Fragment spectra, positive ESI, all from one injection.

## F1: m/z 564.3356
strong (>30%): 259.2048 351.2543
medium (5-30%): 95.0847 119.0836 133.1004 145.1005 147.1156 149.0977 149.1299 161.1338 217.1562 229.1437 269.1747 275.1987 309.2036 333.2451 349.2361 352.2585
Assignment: Ion formula C27H50NO11+; adduct and structure open. Confidence 0.99. Eluted at 2.6 min.
Peaks:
- 351.2543 C24H33NO+•
- 309.2036 C18H29O4+
- 275.1987 C18H27O2+
- 269.1747 C18H23NO+•
- 259.2048 C18H27O+
- 229.1437 C15H19NO+•
- 147.1156 C11H15+
- 145.1005 C11H13+
- 95.0847 C7H11+

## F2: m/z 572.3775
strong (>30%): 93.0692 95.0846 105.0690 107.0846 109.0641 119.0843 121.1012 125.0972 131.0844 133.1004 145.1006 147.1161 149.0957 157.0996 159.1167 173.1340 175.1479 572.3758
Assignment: Ion formula C30H54NO9+; adduct and structure open. Confidence 0.91. Eluted at 3.2 min.
Peaks:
- 572.3758 C30H54NO9+ precursor
- 175.1479 C13H19+
- 159.1167 C12H15+
- 157.0996 C12H13+
- 149.0957 C10H13O+
- 147.1161 C11H15+
- 145.1006 C11H13+
- 131.0844 C10H11+
- 119.0843 C9H11+
- 109.0641 C7H9O+
- 107.0846 C8H11+
- 105.0690 C8H9+
- 95.0846 C7H11+
- 93.0692 C7H9+

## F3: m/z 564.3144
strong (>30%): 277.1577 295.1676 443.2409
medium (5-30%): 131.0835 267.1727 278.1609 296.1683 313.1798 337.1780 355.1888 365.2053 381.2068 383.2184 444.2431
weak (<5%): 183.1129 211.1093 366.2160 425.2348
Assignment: C30H46NO9+; most likely C30H42O9 as [M+NH4]+. No structure assigned. Class: Prenol lipids. Confidence 0.96. Eluted at 3.6 min.
Peaks:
- 443.2409 C26H35O6+
- 383.2184 C24H31O4+
- 355.1888 C22H27O4+
- 295.1676 C20H23O2+
- 277.1577 C20H21O+
- 267.1727 C19H23O+

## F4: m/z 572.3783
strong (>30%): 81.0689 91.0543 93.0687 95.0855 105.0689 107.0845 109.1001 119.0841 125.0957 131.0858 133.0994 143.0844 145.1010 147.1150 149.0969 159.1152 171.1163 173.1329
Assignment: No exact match. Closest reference: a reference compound, C=C1C(OC2OC(CO)C(O)C(O)C2O)CC2C(C)(C)C(O)CCC2(C)C1CCC(C)=CCO ([M+NH4]+ 502.3374), shifted by +70.0419 (+C4H6O). Ion C30H54NO9+, neutral C30H50O9. The link is tentative. Eluted at 3.8 min.
Peaks:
- 171.1163 C13H15+
- 159.1152 C12H15+
- 145.1010 C11H13+
- 143.0844 C11H11+
- 125.0957 C8H13O+
- 119.0841 C9H11+
- 109.1001 C8H13+
- 107.0845 C8H11+
- 105.0689 C8H9+
- 95.0855 C7H11+
- 93.0687 C7H9+
- 91.0543 C7H7+
- 81.0689 C6H9+

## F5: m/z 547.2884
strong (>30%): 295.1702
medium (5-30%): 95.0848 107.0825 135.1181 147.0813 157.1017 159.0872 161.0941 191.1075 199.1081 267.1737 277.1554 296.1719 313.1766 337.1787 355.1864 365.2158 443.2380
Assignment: Not annotated. Eluted at 3.8 min.

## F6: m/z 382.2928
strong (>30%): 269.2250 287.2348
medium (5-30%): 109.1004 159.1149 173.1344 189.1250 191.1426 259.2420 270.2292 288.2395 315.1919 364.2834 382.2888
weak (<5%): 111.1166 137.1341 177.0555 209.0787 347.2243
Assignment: C22H40NO4+; most likely C22H36O4 as [M+NH4]+. No structure assigned. Confidence 0.98. Eluted at 4.0 min.
Peaks:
- 382.2888 C22H40NO4+ precursor
- 364.2834 C22H38NO3+ loss of H2O
- 287.2348 C20H31O+ loss of C2H9NO3
- 269.2250 C20H29+
- 191.1426 C13H19O+
- 159.1149 C12H15+
- 109.1004 C8H13+

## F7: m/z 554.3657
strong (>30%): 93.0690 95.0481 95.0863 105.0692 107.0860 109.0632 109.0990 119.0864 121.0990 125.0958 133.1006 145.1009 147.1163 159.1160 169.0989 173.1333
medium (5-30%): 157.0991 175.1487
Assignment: C30H52NO8+; most likely C30H48O8 as [M+NH4]+. No structure assigned. Confidence 0.95. Eluted at 4.0 min.
Peaks:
- 159.1160 C12H15+
- 147.1163 C11H15+
- 145.1009 C11H13+
- 125.0958 C8H13O+
- 109.0632 C7H9O+
- 105.0692 C8H9+
- 95.0481 C6H7O+
- 93.0690 C7H9+
Possible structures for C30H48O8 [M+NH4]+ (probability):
- Pladienolide B, CCC(O)C(C)C1OC1CC(C)C=CC=C(C)C1OC(=O)CC(O)CCC(C)(O)C(OC(C)=O)C=CC1C (0.16)
- none of these (0.84)

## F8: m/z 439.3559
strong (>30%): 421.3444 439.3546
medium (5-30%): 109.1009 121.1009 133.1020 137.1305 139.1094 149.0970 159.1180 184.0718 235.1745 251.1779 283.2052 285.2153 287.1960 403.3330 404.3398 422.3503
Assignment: Ion formula C30H47O2+; adduct and structure open. Confidence 0.99. Eluted at 4.0 min.
Peaks:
- 439.3546 C30H47O2+ precursor
- 421.3444 C30H45O+ loss of H2O
- 404.3398 C30H44+•
- 403.3330 C30H43+ loss of 2 H2O
- 283.2052 C20H27O+
- 251.1779 C19H23+
- 109.1009 C8H13+

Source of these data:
Source: Euphorbia amygdaloides
MS platform: Maxis II q-TOF
Preparation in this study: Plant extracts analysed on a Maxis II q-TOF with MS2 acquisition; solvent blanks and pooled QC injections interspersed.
Title: Various plant parts
Keywords: Euphorbia, LC-MS
MassIVE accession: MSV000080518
